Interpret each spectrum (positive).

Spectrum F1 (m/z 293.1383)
(221.0809 100) [C12H13O4+ loss of C4H8O]; (275.1277 94) [C16H19O4+ loss of H2O]; (233.0809 58) [C13H13O4+ loss of C3H8O]; (215.0703 39) [C13H11O3+ loss of C3H10O2]; (203.0703 31) [C12H11O3+ loss of C4H10O2]; (257.1174 25) [C16H17O3+ loss of 2 H2O]; (293.1380 25) [precursor]; (187.0754 24) [C12H11O2+]; (173.0599 18) [C11H9O2+]; (205.0859 16) [C12H13O3+ loss of C4H8O2]; (175.0755 11) [C11H11O2+]; (145.0648 9) [C10H9O+]; (191.0703 9) [C11H11O3+]; (229.1226 9) [C15H17O2+ loss of CH2O2 + H2O]; (117.0701 8) [C9H9+]; (159.0804 8) [C11H11O+]; (161.0599 8) [C10H9O2+]; (231.1381 7) [C15H19O2+ loss of CH2O3]; (91.0547 6) [C7H7+]; (161.0957 5) [C11H13O+]; (115.0547 5) [C9H7+]; (105.0704 5) [C8H9+]; (129.0700 5) [C10H9+]; (69.0342 4) [C4H5O+]; (247.1333 4) [C15H19O3+ loss of CH2O2]; (189.0911 4) [C12H13O2+]; (239.1067 4) [C16H15O2+ loss of 3 H2O]; (163.0756 4); (81.0706 4); (147.0442 3); (177.0547 3); (242.0938 3); (95.0860 3); (217.0860 3); (88.0222 3); (147.0806 3)
Result: C16H21O5+; most likely C16H20O5 as [M+H]+. No structure assigned. Energy setting: 27.5.

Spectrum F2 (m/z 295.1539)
(149.0235 100) [C8H5O3+]; (55.0551 5) [C4H7+]; (81.0705 5) [C6H9+]; (121.0288 5) [C7H5O2+]; (95.0861 4) [C7H11+]; (67.0550 4) [C5H7+]; (93.0704 4); (277.2150 3); (105.0704 3); (121.1018 3); (69.0707 3); (107.0859 3); (91.0549 2); (119.0859 2); (57.0709 2); (109.1018 2); (79.0549 2)
Result: C16H23O5+; most likely C16H22O5 as [M+H]+. No structure assigned. Class: Benzene and substituted derivatives. Energy setting: 27.5.

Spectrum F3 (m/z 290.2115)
(290.2114 100) [precursor]; (176.1435 77) [C12H18N+]; (118.0654 16) [C8H8N+]; (132.0809 6) [C9H10N+]; (146.0964 6) [C10H12N+]; (69.0707 5) [C5H9+]; (133.0889 3); (73.0656 2)
Result: The ion is C18H28NO2+. Class: Pyridines and derivatives. Energy setting: 27.5.

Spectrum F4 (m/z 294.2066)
(137.0598 100) [C8H9O2+]; (222.0842 7); (122.0364 6); (81.0705 5) [C6H9+]; (62.0609 4) [C2H8NO+]; (79.0549 3); (67.0550 2); (221.0816 2); (94.0419 2); (123.1171 2)
Result: The ion is C17H28NO3+. Class: Phenols. Energy setting: 27.5.

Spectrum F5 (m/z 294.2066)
(137.0598 100) [C8H9O2+]; (222.0842 7); (122.0364 6); (81.0705 5) [C6H9+]; (62.0609 4) [C2H8NO+]; (79.0549 3); (67.0550 2); (221.0816 2); (94.0419 2); (123.1171 2)
Result: The ion is C17H28NO3+. Class: Phenols. Energy setting: 27.5.

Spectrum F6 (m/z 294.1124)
(177.0547 100) [C10H9O3+]; (118.0655 17) [C8H8N+]; (294.1128 17) [precursor]; (131.0494 10) [C9H7O+]; (103.0547 8) [C8H7+]; (149.0598 8) [C9H9O2+]; (276.1023 8) [C18H14NO2+ loss of H2O]; (121.0651 7) [C8H9O+]; (93.0704 5) [C7H9+]; (119.0165 5); (105.0702 4) [C8H9+]; (68.9980 4) [C3HO2+]; (81.0706 4); (130.0654 4); (70.0660 3); (91.0550 3); (159.0446 3); (79.0549 3); (95.0860 2)
Result: C18H16NO3+; most likely C18H15NO3 as [M+H]+. No structure assigned. Energy setting: 27.5.

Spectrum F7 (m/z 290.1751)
(138.0550 100) [C7H8NO2+]; (110.0605 29) [C6H8NO+]; (88.0763 16) [C4H10NO+]; (242.2480 12); (111.0444 9) [C6H7O2+]; (67.0551 8) [C5H7+]; (290.1763 6) [precursor]; (56.0504 5) [C3H6N+]; (69.0707 4) [C5H9+]; (135.1171 4); (74.0608 3); (57.0707 3); (82.0657 3); (93.0706 3); (97.0655 2); (107.0859 2); (79.0551 2); (118.0866 2); (58.0660 2); (122.0814 2)
Result: The ion is C17H24NO3+. Energy setting: 27.5.

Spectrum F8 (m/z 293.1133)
(147.0442 100) [C9H7O2+]; (119.0496 30) [C8H7O+]; (129.0662 17) [C5H9N2O2+]; (91.0549 12) [C7H7+]; (84.0451 10) [C4H6NO+]; (147.0761 8) [C5H11N2O3+]; (130.0503 8) [C5H8NO3+]; (83.0611 7) [C4H7N2+]; (84.0814 3); (101.0714 3); (194.9951 3); (70.0660 3); (251.1286 2); (177.0550 2)
Result: C14H17N2O5+; most likely C14H16N2O5 as [M+H]+. No structure assigned. Energy setting: 27.5.
Candidates for C14H16N2O5 [M+H]+, with the chance of each: NC(=O)CCC(NC(=O)C=Cc1ccc(O)cc1)C(=O)O (in silico) 12%; something else 88%

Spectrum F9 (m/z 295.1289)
(120.0810 100) [C8H10N+]; (133.0285 44); (166.0864 42) [C9H12NO2+]; (84.0450 34) [C4H6NO+]; (179.0339 22); (105.0339 16); (136.0758 13); (277.0677 13); (78.9678 10); (77.0393 8); (103.0547 8) [C8H7+]; (186.0914 8) [C12H12NO+]; (123.0444 7); (86.0970 6); (130.0500 6) [C5H8NO3+]; (84.0814 6); (229.0641 5); (232.0967 5) [C13H14NO3+ loss of CH5NO2]; (107.0496 5) [C7H7O+]; (263.0514 5); (278.1019 5); (161.0233 5); (91.0548 5) [C7H7+]; (131.0493 5) [C9H7O+]; (127.0867 5); (295.1277 4) [precursor]; (70.0660 4); (95.0609 3); (95.0497 3) [C6H7O+]; (119.0493 3); (151.0392 3); (56.0504 3) [C3H6N+]; (129.1023 2); (147.0445 2); (167.0811 2); (72.0816 2)
Result: Formula C14H18N2O5, ion [M+H]+. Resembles Glutamylphenylalanine (NC(CCC(=O)NC(Cc1ccccc1)C(=O)O)C(=O)O) but not peak for peak; possibly an isomer. Belongs to Organic acids and derivatives > Carboxylic acids and derivatives. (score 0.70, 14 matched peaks). Energy setting: 27.5.

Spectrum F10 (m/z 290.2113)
(290.2115 100) [precursor]; (176.1435 45) [C12H18N+]; (118.0654 12) [C8H8N+]; (132.0808 4) [C9H10N+]; (146.0965 4) [C10H12N+]; (73.0292 3) [C3H5O2+]; (69.0706 2) [C5H9+]; (70.0659 2) [C4H8N+]; (132.1020 2) [C6H14NO2+]; (133.0886 2); (150.1129 2); (88.0763 2) [C4H10NO+]; (84.0450 2) [C4H6NO+]; (73.0656 2) [C4H9O+]; (230.0829 2); (248.1369 2); (55.0187 1); (246.1489 1); (134.0964 1); (232.1334 1); (55.0550 1); (57.0707 1); (202.1593 1)
Result: The ion is C18H28NO2+. Class: Pyridines and derivatives. Energy setting: 27.5.

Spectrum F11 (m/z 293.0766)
(177.0660 100) [C9H9N2O2+]; (132.0446 8) [C8H6NO+]; (275.0663 7) [C13H11N2O5+ loss of H2O]; (187.0505 6) [C10H7N2O2+]; (239.0454 5) [C13H7N2O3+ loss of 3 H2O]; (293.0770 5) [precursor]; (130.0654 5) [C9H8N+]; (229.0796 3); (211.0503 3); (257.0514 2); (257.0798 2); (70.0660 2)
Result: Best ion formula, uncertain: C13H13N2O6+. Energy setting: 27.5.
Candidates for C13H12N2O6 [M+H]+, with the chance of each: 2-[[2-(4-cyanophenoxy)acetyl]amino]butanedioic acid, N#Cc1ccc(OCC(=O)NC(CC(=O)O)C(=O)O)cc1 11%; O=C(O)CCNc1ccc2c(c1)C(=O)N(CC(=O)O)C2=O 6%; something else 83%

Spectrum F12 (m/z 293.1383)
(221.0809 100) [C12H13O4+ loss of C4H8O]; (203.0703 23) [C12H11O3+ loss of C4H10O2]; (293.1382 21) [precursor]; (275.1278 17) [C16H19O4+ loss of H2O]; (81.0706 12) [C6H9+]; (275.2005 12); (173.0600 11) [C11H9O2+]; (107.0860 11) [C8H11+]; (67.0550 9) [C5H7+]; (79.0550 9) [C6H7+]; (133.1013 9) [C10H13+]; (91.0547 8) [C7H7+]; (105.0704 7) [C8H9+]; (191.0706 7) [C11H11O3+]; (109.1015 7) [C8H13+]; (175.0754 6) [C11H11O2+]; (117.0704 6) [C9H9+]; (130.0653 6); (93.0704 5) [C7H9+]; (151.1120 5) [C10H15O+]; (233.0810 5) [C13H13O4+ loss of C3H8O]; (145.0649 5) [C10H9O+]; (137.0599 5) [C8H9O2+]; (119.0859 5) [C9H11+]; (95.0861 4) [C7H11+]; (55.0551 4); (257.1181 4); (187.0756 3); (69.0707 3); (237.1122 3); (55.0188 3); (149.0965 3); (95.0499 2); (121.1014 2); (131.0857 2); (115.0546 2)
Result: The ion is C16H21O5+. Energy setting: 27.5.

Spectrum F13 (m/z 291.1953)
(167.1068 100) [C10H15O2+]; (121.1014 45) [C9H13+]; (291.1953 36) [precursor]; (109.0651 33) [C7H9O+]; (93.0704 31) [C7H9+]; (107.0859 23) [C8H11+]; (105.0702 21) [C8H9+]; (81.0705 20) [C6H9+]; (79.0549 19) [C6H7+]; (149.0962 18) [C10H13O+]; (95.0860 17) [C7H11+]; (135.0804 15) [C9H11O+]; (69.0706 14) [C5H9+]; (273.1850 14) [C18H25O2+ loss of H2O]; (233.1538 14); (91.0548 13) [C7H7+]; (130.0652 11); (55.0552 10) [C4H7+]; (119.0858 10) [C9H11+]; (131.0856 10) [C10H11+]; (67.0550 9) [C5H7+]; (173.1328 9) [C13H17+]; (109.1015 8) [C8H13+]; (191.1067 8); (125.0964 8) [C8H13O+]; (151.0752 8); (123.0809 7) [C8H11O+]; (107.0496 7) [C7H7O+]; (83.0862 7) [C6H11+]; (70.0659 7); (117.0701 7) [C9H9+]; (157.1009 6) [C12H13+]; (191.1433 6); (145.1012 6) [C11H13+]; (133.1012 5) [C10H13+]; (121.0652 5) [C8H9O+]
Result: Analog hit: FA 18:4;O | [M+H]+ | delta -2.0157 | -H2. That gives C18H26O3 ([M+H]+). The scaffold is a hypothesis. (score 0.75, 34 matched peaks). Energy setting: 27.5.

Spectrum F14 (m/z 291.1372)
(86.0970 100) [C5H12N+]; (132.1020 40) [C6H14NO2+]; (160.0427 22) [C6H10NO2S+]; (117.0372 17) [C5H9OS+]; (87.0269 16) [C4H7S+]; (70.0659 13) [C4H8N+]; (68.0502 12) [C4H6N+]; (69.0706 9) [C5H9+]; (134.0635 8) [C5H12NOS+]; (245.1318 8) [C11H21N2O2S+ loss of CH2O2]; (84.0451 4) [C4H6NO+]; (96.0447 3); (181.1332 3); (227.0853 3); (227.1383 3); (84.0814 3); (130.0499 2); (273.0868 2); (145.0287 2); (130.0654 2); (185.0730 2)
Result: C12H23N2O4S+ fits the precursor and fragments; [M+H]+ of C12H22N2O4S. Structure not assigned. Energy setting: 27.5.

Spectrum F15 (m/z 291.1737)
(132.0843 100) [C6H14NS+]; (84.0814 88) [C5H10N+]; (291.1736 19) [precursor]; (61.0115 17) [C2H5S+]
Result: C13H27N2O3S+; most likely C13H26N2O3S as [M+H]+. No structure assigned. Class: Carboxylic acids and derivatives. Energy setting: 27.5.

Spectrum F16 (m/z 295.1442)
(295.1440 100) [precursor]; (235.1231 20) [C16H15N2+ loss of C2H4O2]; (280.1208 15) [C17H16N2O2+•]; (130.0653 12) [C9H8N+]; (221.1073 11) [C15H13N2+ loss of C3H6O2]; (222.1149 7) [C15H14N2+•]; (136.0758 7) [C8H10NO+]; (164.0707 6) [C9H10NO2+]; (236.1308 5) [C16H16N2+•]; (277.1338 5) [C18H17N2O+ loss of H2O]; (220.0994 5) [C15H12N2+•]; (249.1387 4) [C17H17N2+ loss of CH2O2]; (120.0811 4) [C8H10N+]; (106.0653 3) [C7H8N+]; (117.0574 3) [C8H7N+•]; (166.0869 3) [C9H12NO2+]; (234.1148 3) [C16H14N2+•]; (132.0808 3) [C9H10N+]; (178.0857 2) [C10H12NO2+]; (233.1074 2) [C16H13N2+ loss of C2H6O2]; (160.0757 2) [C10H10NO+]; (207.0919 2) [C14H11N2+ loss of C4H8O2]; (218.0963 2) [C16H12N+ loss of C2H7NO2]; (91.0547 1) [C7H7+]; (134.0965 1) [C9H12N+]; (219.0921 1) [C15H11N2+ loss of C3H8O2]; (93.0703 1) [C7H9+]; (105.0702 1) [C8H9+]; (81.0705 1) [C6H9+]; (67.0549 1) [C5H7+]; (79.0547 1) [C6H7+]; (223.1230 1) [C15H15N2+ loss of C3H4O2]; (55.0550 1) [C4H7+]; (206.0839 1); (95.0857 1) [C7H11+]; (194.0967 1) [C14H12N+]
Result: The ion is C18H19N2O2+. Class: Indoles and derivatives. Energy setting: 27.5.

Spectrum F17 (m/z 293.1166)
(149.0744 100) [C5H13N2OS+]; (293.1166 93) [precursor]; (102.0377 46) [C4H8NS+]; (126.0552 39) [C6H8NO2+]; (103.0394 36) [C4H7O3+]; (78.0379 32) [C2H8NS+]; (180.0656 27) [C9H10NO3+]; (131.0639 22) [C5H11N2S+]; (85.0290 21) [C4H5O2+]; (132.0480 18) [C5H10NOS+]; (99.0445 16) [C5H7O2+]; (72.0452 15) [C3H6NO+]; (61.0115 15) [C2H5S+]; (127.0392 14) [C6H7O3+]; (120.0480 10) [C4H10NOS+]; (198.0763 9) [C9H12NO4+ loss of C2H9NOS]; (275.1054 7); (231.1163 7) [C10H19N2O2S+ loss of CH2O3]; (109.0289 7) [C6H5O2+]; (175.0538 6) [C6H11N2O2S+]; (86.0607 6) [C4H8NO+]; (152.0704 5) [C8H10NO2+]; (114.0377 5) [C5H8NS+]; (103.0215 5) [C4H7OS+]; (154.0864 5) [C8H12NO2+]; (257.0968 4) [C11H17N2O3S+ loss of 2 H2O]; (216.0870 4) [C9H14NO5+ loss of C2H7NS]; (55.0186 4); (86.0970 3); (73.0291 3); (114.0554 3); (71.0498 3); (81.0340 3); (177.0547 3); (147.0438 3); (147.0588 3)
Result: The ion is C11H21N2O5S+. Energy setting: 27.5.

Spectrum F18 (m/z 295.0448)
(133.0286 100) [C8H5O2+]; (179.0341 43) [C9H7O4+]; (105.0340 36) [C7H5O+]; (77.0393 21) [C6H5+]; (123.0444 14) [C7H7O2+]; (161.0235 10) [C9H5O3+]; (95.0497 7) [C6H7O+]; (107.0496 6) [C7H7O+]; (151.0394 6) [C8H7O3+]; (68.9979 3); (146.0603 3); (53.0395 3); (51.0237 2)
Result: C13H11O8+; most likely C13H10O8 as [M+H]+. No structure assigned. Energy setting: 27.5.

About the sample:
Organism listed for the study: Raphanus sativus
Mass spectrometer: Q Exactive
Title: Reference metabolome of Raphanus sativus, several tissues, redundant spectra removed
